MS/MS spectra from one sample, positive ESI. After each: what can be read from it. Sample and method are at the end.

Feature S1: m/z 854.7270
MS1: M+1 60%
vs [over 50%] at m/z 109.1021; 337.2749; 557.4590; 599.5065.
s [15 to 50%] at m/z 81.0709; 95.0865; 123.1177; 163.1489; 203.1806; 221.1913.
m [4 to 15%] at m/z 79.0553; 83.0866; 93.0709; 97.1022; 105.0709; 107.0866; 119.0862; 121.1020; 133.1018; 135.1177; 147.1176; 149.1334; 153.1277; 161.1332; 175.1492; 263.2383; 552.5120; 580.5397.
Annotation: Fragments: 599.5065 C39H67O4+, 557.4590 C36H61O4+. [M+NH4]+ of TG 51:6, C54H92O6 (rule-based lipid annotation). Observed at 926 s. Collision energy 25.

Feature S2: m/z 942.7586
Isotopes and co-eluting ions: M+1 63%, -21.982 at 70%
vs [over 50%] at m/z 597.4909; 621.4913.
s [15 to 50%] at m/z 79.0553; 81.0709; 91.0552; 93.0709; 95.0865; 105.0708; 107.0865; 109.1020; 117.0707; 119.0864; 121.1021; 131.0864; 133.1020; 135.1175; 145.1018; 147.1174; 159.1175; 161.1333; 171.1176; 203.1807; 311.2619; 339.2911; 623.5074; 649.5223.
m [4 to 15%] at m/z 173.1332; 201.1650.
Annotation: Main product ions: 621.4913 C41H65O4+, 597.4909 C39H65O4+. [M+NH4]+ of TG 58:11, C61H96O6 (rule-based lipid annotation). Observed at 936 s. Collision energy 25.

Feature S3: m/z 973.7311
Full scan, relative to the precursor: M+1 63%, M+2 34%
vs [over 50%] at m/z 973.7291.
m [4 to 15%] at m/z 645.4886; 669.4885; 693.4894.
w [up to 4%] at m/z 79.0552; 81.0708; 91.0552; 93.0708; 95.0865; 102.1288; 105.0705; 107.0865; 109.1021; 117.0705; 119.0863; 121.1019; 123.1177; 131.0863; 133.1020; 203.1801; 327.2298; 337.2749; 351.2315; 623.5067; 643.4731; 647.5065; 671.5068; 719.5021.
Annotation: Peaks explained: 693.4894 C45H66NaO4+, 669.4885 C43H66NaO4+, 645.4886 C41H66NaO4+, 351.2315 C22H32NaO2+. Ion C63H98NaO6+, likely [M+Na]+ of C63H98O6; structure open. Class: Glycerolipids. Confidence 0.94. Observed at 940 s. Collision energy 25.

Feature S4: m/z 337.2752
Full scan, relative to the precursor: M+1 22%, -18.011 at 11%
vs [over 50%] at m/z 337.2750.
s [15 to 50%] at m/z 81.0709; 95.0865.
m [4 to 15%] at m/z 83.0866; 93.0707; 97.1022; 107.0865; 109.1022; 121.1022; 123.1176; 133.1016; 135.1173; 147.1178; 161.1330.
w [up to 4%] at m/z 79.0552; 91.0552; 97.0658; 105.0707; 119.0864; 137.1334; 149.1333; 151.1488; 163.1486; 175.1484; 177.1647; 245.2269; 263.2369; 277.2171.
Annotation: Fragments: 109.1022 C8H13+, 95.0865 C7H11+, 83.0866 C6H11+, 81.0709 C6H9+. Composition C21H37O3+; not identified further. May be an in-source fragment. Confidence 1.00. Observed at 927 s. Collision energy 25.

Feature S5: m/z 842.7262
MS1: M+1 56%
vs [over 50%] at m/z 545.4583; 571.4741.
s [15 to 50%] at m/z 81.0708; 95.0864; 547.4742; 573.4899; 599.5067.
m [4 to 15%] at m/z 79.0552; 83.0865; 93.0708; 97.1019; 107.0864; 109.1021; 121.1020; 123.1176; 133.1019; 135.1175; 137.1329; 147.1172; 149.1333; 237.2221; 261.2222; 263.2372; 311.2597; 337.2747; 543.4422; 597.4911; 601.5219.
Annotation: Assigned ions: 599.5067 C39H67O4+, 121.1020 C9H13+, 95.0864 C7H11+, 81.0708 C6H9+. Level 3: TG 50:5 | C53H92O6 | [M+NH4]+. Observed at 942 s. Collision energy 25.

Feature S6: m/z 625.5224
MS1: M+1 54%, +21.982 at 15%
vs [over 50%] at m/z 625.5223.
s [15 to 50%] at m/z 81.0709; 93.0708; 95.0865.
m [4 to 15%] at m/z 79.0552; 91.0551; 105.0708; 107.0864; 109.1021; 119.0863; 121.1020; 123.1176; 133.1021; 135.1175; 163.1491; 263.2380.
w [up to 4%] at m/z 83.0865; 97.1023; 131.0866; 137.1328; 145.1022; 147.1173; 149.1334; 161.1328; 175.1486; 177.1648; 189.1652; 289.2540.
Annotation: Fragments: 95.0865 C7H11+, 81.0709 C6H9+. Composition C41H69O4+; not identified further. Class: Glycerolipids. Confidence 0.94. Observed at 937 s. Collision energy 25.

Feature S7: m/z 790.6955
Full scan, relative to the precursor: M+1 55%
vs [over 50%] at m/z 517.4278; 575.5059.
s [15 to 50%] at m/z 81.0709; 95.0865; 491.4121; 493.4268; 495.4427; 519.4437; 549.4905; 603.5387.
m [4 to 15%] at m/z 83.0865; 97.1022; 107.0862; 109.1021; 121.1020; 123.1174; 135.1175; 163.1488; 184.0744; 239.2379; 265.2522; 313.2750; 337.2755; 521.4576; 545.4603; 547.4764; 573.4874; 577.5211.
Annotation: Peaks explained: 549.4905 C35H65O4+, 517.4278 C33H57O4+. Level 3: TG 46:3 | C49H88O6 | [M+NH4]+. Observed at 945 s. Collision energy 25.

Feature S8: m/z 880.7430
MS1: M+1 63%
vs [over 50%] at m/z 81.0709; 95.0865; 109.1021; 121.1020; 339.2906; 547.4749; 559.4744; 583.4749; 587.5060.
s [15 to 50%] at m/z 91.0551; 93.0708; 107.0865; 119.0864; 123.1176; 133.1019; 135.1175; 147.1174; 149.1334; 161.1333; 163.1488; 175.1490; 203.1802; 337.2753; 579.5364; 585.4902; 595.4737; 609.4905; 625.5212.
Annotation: Peaks explained: 109.1021 C8H13+, 81.0709 C6H9+. triacylglycerol; TG 53:7; C56H94O6; [M+NH4]+. Observed at 944 s. Collision energy 25.

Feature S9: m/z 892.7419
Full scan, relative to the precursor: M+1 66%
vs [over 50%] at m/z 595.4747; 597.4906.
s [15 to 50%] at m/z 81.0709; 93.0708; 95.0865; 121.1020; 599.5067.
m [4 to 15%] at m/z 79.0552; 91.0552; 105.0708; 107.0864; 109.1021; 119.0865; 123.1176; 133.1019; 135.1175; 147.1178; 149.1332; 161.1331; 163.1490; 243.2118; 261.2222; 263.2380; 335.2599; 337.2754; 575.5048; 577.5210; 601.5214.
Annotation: Peaks explained: 597.4906 C39H65O4+, 595.4747 C39H63O4+, 95.0865 C7H11+, 81.0709 C6H9+. Lipid: TG 54:8 (C57H94O6, [M+NH4]+). Observed at 927 s. Collision energy 25.

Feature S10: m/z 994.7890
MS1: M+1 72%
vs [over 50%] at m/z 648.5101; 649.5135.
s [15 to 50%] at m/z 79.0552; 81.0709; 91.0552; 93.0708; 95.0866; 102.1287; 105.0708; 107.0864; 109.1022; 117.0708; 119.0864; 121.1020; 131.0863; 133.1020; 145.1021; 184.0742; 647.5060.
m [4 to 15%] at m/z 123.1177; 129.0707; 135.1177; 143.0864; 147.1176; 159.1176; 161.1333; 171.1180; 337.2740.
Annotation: Main product ions: 95.0866 C7H11+, 91.0552 C7H7+, 81.0709 C6H9+. Precursor ion composition C65H104NO6+; no structure assigned. Observed at 926 s. Collision energy 25.

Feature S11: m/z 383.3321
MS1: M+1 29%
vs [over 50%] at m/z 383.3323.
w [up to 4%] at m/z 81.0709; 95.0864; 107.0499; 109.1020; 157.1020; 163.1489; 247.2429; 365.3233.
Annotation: Assigned ions: 365.3233 C27H41+, 163.1489 C12H19+, 157.1020 C12H13+, 109.1020 C8H13+, 95.0864 C7H11+, 81.0709 C6H9+. Composition C27H43O+; not identified further. Confidence 1.00. Observed at 928 s. Collision energy 25.

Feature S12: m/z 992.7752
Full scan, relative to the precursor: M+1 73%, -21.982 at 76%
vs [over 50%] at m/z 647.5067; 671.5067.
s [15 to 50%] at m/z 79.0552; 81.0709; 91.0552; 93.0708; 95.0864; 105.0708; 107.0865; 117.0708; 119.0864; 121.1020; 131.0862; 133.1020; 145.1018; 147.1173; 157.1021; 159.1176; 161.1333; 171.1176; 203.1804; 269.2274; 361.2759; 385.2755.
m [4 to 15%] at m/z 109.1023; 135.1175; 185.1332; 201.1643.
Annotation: Assigned ions: 671.5067 C45H67O4+, 647.5067 C43H67O4+, 203.1804 C15H23+, 91.0552 C7H7+. [M+NH4]+ of TG 62:14, C65H98O6 (rule-based lipid annotation). Observed at 933 s. Collision energy 25.

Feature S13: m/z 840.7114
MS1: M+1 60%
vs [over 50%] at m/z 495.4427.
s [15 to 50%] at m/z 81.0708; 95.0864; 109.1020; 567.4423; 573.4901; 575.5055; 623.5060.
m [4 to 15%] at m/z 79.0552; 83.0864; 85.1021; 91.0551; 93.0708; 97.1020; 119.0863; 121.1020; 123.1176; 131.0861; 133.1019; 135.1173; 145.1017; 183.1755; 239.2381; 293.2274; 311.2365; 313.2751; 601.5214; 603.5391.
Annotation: Peaks explained: 313.2751 C19H37O3+, 109.1020 C8H13+, 95.0864 C7H11+, 93.0708 C7H9+, 83.0864 C6H11+, 81.0708 C6H9+. Lipid: TG 50:6 (C53H90O6, [M+NH4]+). Observed at 942 s. Collision energy 25.

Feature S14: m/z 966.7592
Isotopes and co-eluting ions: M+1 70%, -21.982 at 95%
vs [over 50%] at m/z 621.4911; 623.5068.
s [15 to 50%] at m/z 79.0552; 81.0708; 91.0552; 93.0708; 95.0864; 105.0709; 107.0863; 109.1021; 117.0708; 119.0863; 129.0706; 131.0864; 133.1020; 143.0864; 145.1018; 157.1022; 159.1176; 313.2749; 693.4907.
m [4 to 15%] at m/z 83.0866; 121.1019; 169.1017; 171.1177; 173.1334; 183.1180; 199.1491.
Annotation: Peaks explained: 623.5068 C41H67O4+, 621.4911 C41H65O4+. Ion C63H100NO6+, likely [M+NH4]+ of C63H96O6; structure open. Class: Glycerolipids. Confidence 0.95. Observed at 936 s. Collision energy 25.

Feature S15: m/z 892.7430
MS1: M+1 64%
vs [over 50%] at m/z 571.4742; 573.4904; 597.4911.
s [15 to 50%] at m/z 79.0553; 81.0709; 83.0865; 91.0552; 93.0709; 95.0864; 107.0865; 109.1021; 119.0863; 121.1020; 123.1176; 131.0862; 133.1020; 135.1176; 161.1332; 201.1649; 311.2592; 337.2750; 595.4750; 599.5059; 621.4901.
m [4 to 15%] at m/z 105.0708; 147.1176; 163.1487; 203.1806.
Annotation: Fragments: 597.4911 C39H65O4+, 595.4750 C39H63O4+, 573.4904 C37H65O4+, 121.1020 C9H13+, 95.0864 C7H11+, 81.0709 C6H9+. Lipid: TG 54:8 (C57H94O6, [M+NH4]+). Observed at 934 s. Collision energy 25.

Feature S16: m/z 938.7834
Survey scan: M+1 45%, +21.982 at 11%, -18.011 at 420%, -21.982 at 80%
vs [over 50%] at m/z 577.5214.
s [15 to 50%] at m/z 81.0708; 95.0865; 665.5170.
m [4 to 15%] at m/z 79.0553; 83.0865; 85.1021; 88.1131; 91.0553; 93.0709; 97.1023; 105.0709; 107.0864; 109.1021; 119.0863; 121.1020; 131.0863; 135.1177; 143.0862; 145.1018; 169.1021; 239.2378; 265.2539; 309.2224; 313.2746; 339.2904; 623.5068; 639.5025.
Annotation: Fragments: 665.5170 C43H69O5+, 95.0865 C7H11+, 81.0708 C6H9+. Formula only (level 4): ion C59H104NO7+; adduct uncertain. Observed at 936 s. Collision energy 25.

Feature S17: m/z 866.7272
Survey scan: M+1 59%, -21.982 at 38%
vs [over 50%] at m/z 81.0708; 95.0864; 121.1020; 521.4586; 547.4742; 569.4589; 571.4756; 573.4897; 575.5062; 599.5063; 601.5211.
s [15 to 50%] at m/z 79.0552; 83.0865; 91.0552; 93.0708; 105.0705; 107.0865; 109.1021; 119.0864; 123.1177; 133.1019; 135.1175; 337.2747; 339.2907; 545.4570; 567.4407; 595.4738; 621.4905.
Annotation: Assigned ions: 599.5063 C39H67O4+, 575.5062 C37H67O4+, 571.4756 C37H63O4+, 569.4589 C37H61O4+, 95.0864 C7H11+, 81.0708 C6H9+. [M+NH4]+ of TG 52:7, C55H92O6 (rule-based lipid annotation). Observed at 939 s. Collision energy 25.

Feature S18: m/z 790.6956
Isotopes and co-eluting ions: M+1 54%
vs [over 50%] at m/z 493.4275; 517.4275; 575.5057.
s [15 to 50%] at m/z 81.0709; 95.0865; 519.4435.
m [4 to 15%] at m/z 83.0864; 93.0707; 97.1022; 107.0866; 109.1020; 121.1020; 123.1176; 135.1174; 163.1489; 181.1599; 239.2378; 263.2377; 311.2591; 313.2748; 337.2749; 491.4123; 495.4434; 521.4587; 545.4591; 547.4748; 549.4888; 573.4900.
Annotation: Assigned ions: 519.4435 C33H59O4+, 517.4275 C33H57O4+, 493.4275 C31H57O4+, 95.0865 C7H11+. [M+NH4]+ of TG 46:3, C49H88O6 (rule-based lipid annotation). Observed at 938 s. Collision energy 25.

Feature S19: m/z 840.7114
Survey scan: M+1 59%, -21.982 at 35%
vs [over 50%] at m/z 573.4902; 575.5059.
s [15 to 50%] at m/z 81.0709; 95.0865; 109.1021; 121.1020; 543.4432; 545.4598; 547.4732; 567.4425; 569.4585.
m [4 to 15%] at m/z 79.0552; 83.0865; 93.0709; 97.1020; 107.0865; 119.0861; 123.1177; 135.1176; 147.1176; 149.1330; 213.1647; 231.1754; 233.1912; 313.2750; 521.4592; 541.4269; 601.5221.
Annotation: Fragment formulas: 573.4902 C37H65O4+, 95.0865 C7H11+, 81.0709 C6H9+. triacylglycerol; TG 50:6; C53H90O6; [M+NH4]+. Observed at 934 s. Collision energy 25.

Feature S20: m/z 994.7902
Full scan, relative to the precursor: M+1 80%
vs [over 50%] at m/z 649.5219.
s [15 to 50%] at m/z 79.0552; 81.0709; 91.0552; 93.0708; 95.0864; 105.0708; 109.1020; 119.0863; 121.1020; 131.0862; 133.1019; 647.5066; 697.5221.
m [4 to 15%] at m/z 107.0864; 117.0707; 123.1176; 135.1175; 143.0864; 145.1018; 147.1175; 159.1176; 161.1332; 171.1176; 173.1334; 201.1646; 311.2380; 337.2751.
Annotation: Level 3: TG 62:13 | C65H100O6 | [M+NH4]+. Sum composition; the individual chains are not resolved. Observed at 940 s. Collision energy 25.

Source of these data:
MS platform: Thermo Q Exactive Plus Orbitrap
Study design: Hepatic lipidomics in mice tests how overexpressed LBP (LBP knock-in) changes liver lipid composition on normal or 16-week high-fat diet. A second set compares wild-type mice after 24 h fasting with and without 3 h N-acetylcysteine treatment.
Method: positive mode, reversed phase C18
Run type: pooled QC
Run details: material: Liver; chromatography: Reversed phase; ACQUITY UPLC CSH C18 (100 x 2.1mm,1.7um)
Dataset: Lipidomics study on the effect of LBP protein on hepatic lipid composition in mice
